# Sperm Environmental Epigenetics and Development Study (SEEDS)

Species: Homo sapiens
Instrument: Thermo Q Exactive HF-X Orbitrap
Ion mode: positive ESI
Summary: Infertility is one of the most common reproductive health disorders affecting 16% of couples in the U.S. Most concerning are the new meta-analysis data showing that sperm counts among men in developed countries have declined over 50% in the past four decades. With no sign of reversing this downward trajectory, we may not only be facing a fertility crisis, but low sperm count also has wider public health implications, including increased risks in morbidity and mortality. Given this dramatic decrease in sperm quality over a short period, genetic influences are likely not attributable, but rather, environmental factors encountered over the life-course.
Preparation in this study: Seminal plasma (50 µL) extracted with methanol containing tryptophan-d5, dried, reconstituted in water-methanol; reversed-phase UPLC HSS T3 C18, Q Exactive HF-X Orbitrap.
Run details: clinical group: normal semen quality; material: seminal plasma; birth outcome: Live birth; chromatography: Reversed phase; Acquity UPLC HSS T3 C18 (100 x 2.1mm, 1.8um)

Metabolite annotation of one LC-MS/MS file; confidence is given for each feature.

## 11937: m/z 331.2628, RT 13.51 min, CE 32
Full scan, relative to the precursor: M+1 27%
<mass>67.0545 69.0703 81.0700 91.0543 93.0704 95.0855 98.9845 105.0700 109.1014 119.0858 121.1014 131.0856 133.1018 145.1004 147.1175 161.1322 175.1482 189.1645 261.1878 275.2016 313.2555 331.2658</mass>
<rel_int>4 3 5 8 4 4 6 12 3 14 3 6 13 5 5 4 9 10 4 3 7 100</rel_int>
<ion>"" "" "C6H9+" "C7H7+" "C7H9+" "C7H11+" "" "C8H9+" "C8H13+" "C9H11+" "C9H13+" "C10H11+" "C10H13+" "C11H13+" "C11H15+" "C12H17+" "C13H19+" "C14H21+" "" "C18H27O2+ loss of C4H8" "" "precursor"</ion>
Result: Level 3: C22H34O2 | [M+H]+ | FA 22:5 or isomer. Could also be FA 20:5 ethyl ester.

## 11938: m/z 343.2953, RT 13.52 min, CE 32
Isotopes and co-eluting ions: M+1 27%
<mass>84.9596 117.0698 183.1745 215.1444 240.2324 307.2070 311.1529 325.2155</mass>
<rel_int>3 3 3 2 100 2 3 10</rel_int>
<ion>"" "" "" "" "C15H30NO+" "" "" ""</ion>
Result: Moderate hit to Lauramidopropyl betaine, N(CCC[N+](C)(C)CC(=O)O)C(=O)CCCCCCCCCCC; C19H39N2O3 as [M]+. The formula is firmer than the structure. The spectrum does not place double bonds or branches.

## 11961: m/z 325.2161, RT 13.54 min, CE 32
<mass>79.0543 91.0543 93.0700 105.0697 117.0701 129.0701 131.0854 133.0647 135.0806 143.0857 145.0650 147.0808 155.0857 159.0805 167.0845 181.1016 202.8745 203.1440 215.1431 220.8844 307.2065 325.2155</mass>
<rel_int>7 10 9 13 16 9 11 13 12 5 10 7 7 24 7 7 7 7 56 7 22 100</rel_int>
<ion>"C6H7+" "C7H7+" "C7H9+" "C8H9+" "C9H9+" "C10H9+" "C10H11+" "C9H9O+" "C9H11O+" "C11H11+" "C10H9O+" "C10H11O+" "C12H11+" "C11H11O+" "" "C14H13+" "" "C14H19O+" "C15H19O+" "" "C22H27O+ loss of H2O" "precursor"</ion>
Result: Composition C22H29O2+; not identified further.

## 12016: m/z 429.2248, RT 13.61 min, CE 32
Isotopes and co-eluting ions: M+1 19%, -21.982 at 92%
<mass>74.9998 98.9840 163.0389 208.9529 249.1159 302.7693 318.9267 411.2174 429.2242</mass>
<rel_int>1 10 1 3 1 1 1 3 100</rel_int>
<ion>"" "" "C9H7O3+" "" "" "" "" "" "precursor"</ion>
Result: Composition C23H34NaO6+; not identified further. Another ion of the same compound would help confirm this.

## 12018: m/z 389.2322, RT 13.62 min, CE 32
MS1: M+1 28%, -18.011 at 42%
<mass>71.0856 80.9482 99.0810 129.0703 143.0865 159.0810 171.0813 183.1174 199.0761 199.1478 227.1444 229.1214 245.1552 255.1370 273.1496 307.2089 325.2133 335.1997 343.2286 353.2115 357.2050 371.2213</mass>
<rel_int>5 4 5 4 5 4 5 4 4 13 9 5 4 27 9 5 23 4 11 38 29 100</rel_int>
<ion>"C5H11+" "" "C6H11O+" "C10H9+" "C11H11+" "" "C12H11O+" "C14H15+" "" "C15H19+" "" "" "" "" "C17H21O3+" "" "" "" "" "C23H29O3+ loss of 2 H2O" "C22H29O4+ loss of CH4O" "C23H31O4+ loss of H2O"</ion>
Result: Composition C23H33O5+; not identified further.

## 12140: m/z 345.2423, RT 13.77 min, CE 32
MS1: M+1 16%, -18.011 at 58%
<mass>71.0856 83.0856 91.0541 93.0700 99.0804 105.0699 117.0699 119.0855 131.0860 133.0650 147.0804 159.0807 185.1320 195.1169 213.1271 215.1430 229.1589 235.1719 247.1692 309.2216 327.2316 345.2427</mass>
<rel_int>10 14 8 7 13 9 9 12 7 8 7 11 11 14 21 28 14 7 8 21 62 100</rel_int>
<ion>"C5H11+" "C6H11+" "C7H7+" "C7H9+" "C6H11O+" "C8H9+" "C9H9+" "C9H11+" "C10H11+" "C9H9O+" "C10H11O+" "C11H11O+" "C14H17+" "" "C15H17O+" "C15H19O+" "C16H21O+" "" "C16H23O2+ loss of C6H10O" "C22H29O+ loss of 2 H2O" "C22H31O2+ loss of H2O" "precursor"</ion>
Result: Composition C22H33O3+; not identified further.

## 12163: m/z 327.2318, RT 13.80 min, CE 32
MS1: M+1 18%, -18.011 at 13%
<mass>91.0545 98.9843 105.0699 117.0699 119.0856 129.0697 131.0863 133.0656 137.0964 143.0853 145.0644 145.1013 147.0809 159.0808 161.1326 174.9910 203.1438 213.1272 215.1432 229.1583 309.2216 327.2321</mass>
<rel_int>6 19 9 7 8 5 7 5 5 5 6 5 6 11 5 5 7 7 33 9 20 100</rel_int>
<ion>"C7H7+" "" "C8H9+" "C9H9+" "C9H11+" "C10H9+" "C10H11+" "C9H9O+" "C9H13O+" "C11H11+" "C10H9O+" "C11H13+" "C10H11O+" "C11H11O+" "C12H17+" "" "C14H19O+" "C15H17O+" "C15H19O+" "C16H21O+ loss of C6H10O" "C22H29O+ loss of H2O" "precursor"</ion>
Result: Composition C22H31O2+; not identified further. Co-elutes with 12140, which gives this ion as a fragment: possibly formed in the source.

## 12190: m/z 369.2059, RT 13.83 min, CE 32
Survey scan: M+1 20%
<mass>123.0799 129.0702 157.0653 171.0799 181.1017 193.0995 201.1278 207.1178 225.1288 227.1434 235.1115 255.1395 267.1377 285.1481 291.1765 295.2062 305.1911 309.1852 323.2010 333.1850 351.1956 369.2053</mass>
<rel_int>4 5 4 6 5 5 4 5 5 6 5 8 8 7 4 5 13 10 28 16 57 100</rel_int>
<ion>"C8H11O+" "C10H9+" "C11H9O+" "C12H11O+" "C14H13+" "" "C14H17O+" "C16H15+" "" "C16H19O+" "C17H15O+" "" "C18H19O2+" "C18H21O3+ loss of C5H8O" "" "C21H27O+ loss of C2H2O3" "C22H25O+ loss of CH2O2 + H2O" "C21H25O2+ loss of C2H4O2" "C22H27O2+ loss of CH2O2" "C23H25O2+ loss of 2 H2O" "C23H27O3+ loss of H2O" "precursor"</ion>
Result: Composition C23H29O4+; not identified further.

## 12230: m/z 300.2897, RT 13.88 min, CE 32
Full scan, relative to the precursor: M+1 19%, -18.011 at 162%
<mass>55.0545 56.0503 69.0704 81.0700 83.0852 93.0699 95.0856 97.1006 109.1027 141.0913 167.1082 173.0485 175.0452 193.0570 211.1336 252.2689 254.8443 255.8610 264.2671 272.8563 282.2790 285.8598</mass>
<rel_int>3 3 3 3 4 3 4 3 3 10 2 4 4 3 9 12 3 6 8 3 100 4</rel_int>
<ion>"" "" "" "" "" "" "" "" "" "C8H13O2+" "" "" "" "" "" "C17H34N+ loss of CH4O2" "" "" "" "" "C18H36NO+ loss of H2O" ""</ion>
Result: Ion C18H38NO2+, likely [M+H]+ of C18H37NO2; structure open.

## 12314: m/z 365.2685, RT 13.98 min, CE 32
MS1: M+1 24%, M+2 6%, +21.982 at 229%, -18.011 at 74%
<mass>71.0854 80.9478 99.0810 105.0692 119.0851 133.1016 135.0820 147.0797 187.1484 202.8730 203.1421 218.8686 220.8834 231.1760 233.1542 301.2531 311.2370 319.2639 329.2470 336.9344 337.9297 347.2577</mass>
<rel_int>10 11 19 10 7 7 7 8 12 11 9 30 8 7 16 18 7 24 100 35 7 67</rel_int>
<ion>"C5H11+" "" "C6H11O+" "C8H9+" "C9H11+" "C10H13+" "" "C10H11O+" "C14H19+" "" "" "" "" "" "C15H21O2+" "C21H33O+ loss of CH2O2 + H2O" "C22H31O+ loss of 3 H2O" "C21H35O2+ loss of CH2O2" "C22H33O2+ loss of 2 H2O" "" "" "C22H35O3+ loss of H2O"</ion>
Result: Composition C22H37O4+; not identified further.

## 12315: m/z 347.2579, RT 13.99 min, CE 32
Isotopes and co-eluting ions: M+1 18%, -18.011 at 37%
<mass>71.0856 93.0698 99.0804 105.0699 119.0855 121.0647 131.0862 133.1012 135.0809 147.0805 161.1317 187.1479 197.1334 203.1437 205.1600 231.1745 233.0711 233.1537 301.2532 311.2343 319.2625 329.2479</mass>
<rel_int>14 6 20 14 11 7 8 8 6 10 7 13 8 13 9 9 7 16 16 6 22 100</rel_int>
<ion>"C5H11+" "C7H9+" "C6H11O+" "C8H9+" "C9H11+" "C8H9O+" "C10H11+" "C10H13+" "C9H11O+" "C10H11O+" "C12H17+" "C14H19+" "" "C14H19O+" "" "C16H23O+" "" "C15H21O2+" "C21H33O+ loss of CH2O2" "" "C21H35O2+ loss of CO" "C22H33O2+ loss of H2O"</ion>
Result: Composition C22H35O3+; not identified further. May be an in-source fragment of 12314.

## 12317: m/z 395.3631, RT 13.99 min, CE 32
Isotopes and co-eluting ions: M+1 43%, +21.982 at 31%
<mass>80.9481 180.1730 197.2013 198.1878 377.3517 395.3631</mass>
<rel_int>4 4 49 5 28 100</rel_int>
<ion>"" "" "C12H25N2+" "" "C24H45N2O+ loss of H2O" "precursor"</ion>
Result: Ion formula probably C24H47N2O2+.
Structure candidates for C24H46N2O2 [M+H]+, most likely first: 0.35 1,14-diazacyclohexacosane-2,15-dione, O=C1CCCCCCCCCCCNC(=O)CCCCCCCCCCCN1; 0.65 none of these

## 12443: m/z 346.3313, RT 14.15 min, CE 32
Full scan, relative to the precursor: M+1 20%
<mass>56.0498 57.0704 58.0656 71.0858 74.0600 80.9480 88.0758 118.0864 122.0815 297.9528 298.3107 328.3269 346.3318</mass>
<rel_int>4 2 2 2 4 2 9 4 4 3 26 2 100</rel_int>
<ion>"C3H6N+" "C4H9+" "C3H8N+" "C5H11+" "C3H8NO+" "" "C4H10NO+" "C5H12NO2+" "C4H12NO3+" "" "C19H40NO+ loss of CH4O2" "" "precursor"</ion>
Result: Composition C20H44NO3+; not identified further.

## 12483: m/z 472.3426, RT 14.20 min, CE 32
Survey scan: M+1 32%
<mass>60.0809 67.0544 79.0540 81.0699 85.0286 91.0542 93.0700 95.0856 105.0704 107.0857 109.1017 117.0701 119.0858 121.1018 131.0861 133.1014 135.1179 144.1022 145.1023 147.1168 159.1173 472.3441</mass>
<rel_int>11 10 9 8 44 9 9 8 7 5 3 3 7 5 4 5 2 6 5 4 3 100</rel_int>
<ion>"C3H10N+" "C5H7+" "C6H7+" "C6H9+" "C4H5O2+" "C7H7+" "C7H9+" "C7H11+" "C8H9+" "C8H11+" "C8H13+" "C9H9+" "C9H11+" "C9H13+" "C10H11+" "C10H13+" "" "C7H14NO2+" "" "C11H15+" "C12H15+" "precursor"</ion>
Result: Composition C29H46NO4+; not identified further.

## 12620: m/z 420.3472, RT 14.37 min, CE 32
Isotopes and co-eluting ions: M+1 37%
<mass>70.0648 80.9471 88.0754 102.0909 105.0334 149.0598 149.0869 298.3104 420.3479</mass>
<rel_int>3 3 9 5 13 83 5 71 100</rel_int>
<ion>"C4H8N+" "" "C4H10NO+" "C5H12NO+" "C7H5O+" "C9H9O2+" "" "C19H40NO+" "precursor"</ion>
Result: Ion C26H46NO3+, likely [M+H]+ of C26H45NO3; structure open. Class: Benzene and substituted derivatives.
Structure candidates for C26H45NO3 [M+H]+, most likely first: 0.23 CCCCCCCCCCCCCCCN(CCO)CCOC(=O)c1ccccc1 (in silico); 0.77 none of these

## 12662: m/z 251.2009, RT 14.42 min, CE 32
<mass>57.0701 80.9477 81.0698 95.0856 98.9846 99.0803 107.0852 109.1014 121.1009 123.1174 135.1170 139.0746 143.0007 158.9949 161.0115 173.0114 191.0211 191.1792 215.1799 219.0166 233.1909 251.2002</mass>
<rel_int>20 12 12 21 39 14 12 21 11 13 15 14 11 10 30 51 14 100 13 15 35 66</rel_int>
<ion>"C4H9+" "" "C6H9+" "C7H11+" "" "C6H11O+" "C8H11+" "C8H13+" "C9H13+" "C9H15+" "C10H15+" "C8H11O2+" "" "" "" "" "" "C14H23+ loss of C2H4O2" "C16H23+ loss of 2 H2O" "" "C16H25O+ loss of H2O" "precursor"</ion>
Result: Composition C16H27O2+; not identified further. Another ion of the same compound would help confirm this.

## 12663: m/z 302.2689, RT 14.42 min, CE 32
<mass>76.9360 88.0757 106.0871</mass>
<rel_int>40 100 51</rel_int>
<ion>"" "C4H10NO+" "C4H12NO2+"</ion>
Result: Composition C17H36NO3+; not identified further.

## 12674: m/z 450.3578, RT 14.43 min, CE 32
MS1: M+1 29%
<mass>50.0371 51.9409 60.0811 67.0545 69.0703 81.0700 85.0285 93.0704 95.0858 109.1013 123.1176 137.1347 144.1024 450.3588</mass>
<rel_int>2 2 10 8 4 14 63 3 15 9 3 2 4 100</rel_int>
<ion>"" "" "C3H10N+" "C5H7+" "C5H9+" "C6H9+" "C4H5O2+" "C7H9+" "C7H11+" "C8H13+" "C9H15+" "" "C7H14NO2+" "precursor"</ion>
Result: Composition C27H48NO4+; not identified further. Class: Fatty Acyls.

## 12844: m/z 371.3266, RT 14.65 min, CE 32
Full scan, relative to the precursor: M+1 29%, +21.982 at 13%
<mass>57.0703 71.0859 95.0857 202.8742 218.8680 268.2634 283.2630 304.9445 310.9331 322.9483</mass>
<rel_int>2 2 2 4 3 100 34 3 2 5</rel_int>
<ion>"" "" "" "" "" "C17H34NO+" "C18H35O2+ loss of C3H8N2O" "" "" ""</ion>
Result: Composition C21H43N2O3+; not identified further.

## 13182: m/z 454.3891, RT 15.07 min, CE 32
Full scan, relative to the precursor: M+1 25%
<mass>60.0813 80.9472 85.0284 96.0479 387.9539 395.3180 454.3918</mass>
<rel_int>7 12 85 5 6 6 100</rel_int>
<ion>"C3H10N+" "" "C4H5O2+" "" "" "" "precursor"</ion>
Result: Lipid: CAR 20:1 (C27H51NO4, [M+H]+). The chain is known only by its carbons and double bonds.

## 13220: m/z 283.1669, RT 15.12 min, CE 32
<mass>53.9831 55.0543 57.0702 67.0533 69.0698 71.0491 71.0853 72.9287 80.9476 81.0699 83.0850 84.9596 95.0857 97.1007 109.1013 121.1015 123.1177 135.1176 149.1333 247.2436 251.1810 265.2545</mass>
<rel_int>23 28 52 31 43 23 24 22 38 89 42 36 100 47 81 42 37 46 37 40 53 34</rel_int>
<ion>"" "C4H7+" "C4H9+" "" "C5H9+" "C4H7O+" "C5H11+" "" "" "C6H9+" "C6H11+" "" "C7H11+" "C7H13+" "C8H13+" "C9H13+" "C9H15+" "C10H15+" "C11H17+" "" "" ""</ion>
Result: Composition C17H24NaO2+; not identified further. Another ion of the same compound would help confirm this.

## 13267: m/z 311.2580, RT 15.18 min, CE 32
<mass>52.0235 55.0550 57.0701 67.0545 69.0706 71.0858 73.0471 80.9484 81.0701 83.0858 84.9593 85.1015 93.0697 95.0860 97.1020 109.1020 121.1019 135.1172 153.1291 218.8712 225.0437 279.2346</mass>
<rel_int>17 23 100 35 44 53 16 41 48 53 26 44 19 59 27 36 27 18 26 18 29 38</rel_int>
<ion>"" "C4H7+" "C4H9+" "C5H7+" "C5H9+" "C5H11+" "" "" "C6H9+" "C6H11+" "" "C6H13+" "C7H9+" "C7H11+" "C7H13+" "C8H13+" "C9H13+" "C10H15+" "" "" "" ""</ion>
Result: Composition C19H35O3+; not identified further.

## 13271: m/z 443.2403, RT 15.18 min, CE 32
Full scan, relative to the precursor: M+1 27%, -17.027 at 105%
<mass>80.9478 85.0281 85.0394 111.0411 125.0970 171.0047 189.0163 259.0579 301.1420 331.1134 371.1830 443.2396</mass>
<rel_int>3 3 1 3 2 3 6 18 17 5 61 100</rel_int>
<ion>"" "C4H5O2+" "" "C4H8NaO2+" "" "" "C8H6NaO4+" "C12H12NaO5+" "C16H22NaO4+" "" "C20H28NaO5+ loss of C4H8O" "precursor"</ion>
Result: Ion C24H36NaO6+, likely [M+Na]+ of C24H36O6; structure open. Class: Benzene and substituted derivatives.

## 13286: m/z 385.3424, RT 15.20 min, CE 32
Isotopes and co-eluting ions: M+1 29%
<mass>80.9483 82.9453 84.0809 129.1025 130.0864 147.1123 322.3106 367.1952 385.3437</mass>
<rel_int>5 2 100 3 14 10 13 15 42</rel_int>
<ion>"" "" "C5H10N+" "" "C6H12NO2+" "C6H15N2O2+" "C21H40NO+ loss of CH5NO2" "" "precursor"</ion>
Result: Ion C22H45N2O3+, likely [M+H]+ of C22H44N2O3; structure open.
Structure candidates for C22H44N2O3 [M+H]+, most likely first: 0.18 2-amino-6-(hexadecanoylamino)hexanoic acid, CCCCCCCCCCCCCCCC(=O)NCCCCC(N)C(=O)O; 0.12 Lys-C16:0, CCCCCCCCCCCCCCCC(=O)NC(CCCCN)C(=O)O; 0.70 none of these

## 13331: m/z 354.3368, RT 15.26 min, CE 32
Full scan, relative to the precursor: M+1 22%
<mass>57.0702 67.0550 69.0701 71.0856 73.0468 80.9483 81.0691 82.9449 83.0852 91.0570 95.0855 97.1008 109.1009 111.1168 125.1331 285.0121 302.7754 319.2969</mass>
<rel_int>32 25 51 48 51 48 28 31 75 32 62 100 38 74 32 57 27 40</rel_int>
<ion>"C4H9+" "C5H7+" "C5H9+" "C5H11+" "" "" "C6H9+" "" "C6H11+" "" "C7H11+" "C7H13+" "C8H13+" "C8H15+" "C9H17+" "" "" ""</ion>
Result: Composition C22H44NO2+; not identified further.
Structure candidates for C22H40O2 [M+NH4]+, most likely first: 0.21 [(E)-nonadec-8-enyl] prop-2-enoate, C=CC(=O)OCCCCCCCC=CCCCCCCCCCC; 0.79 none of these
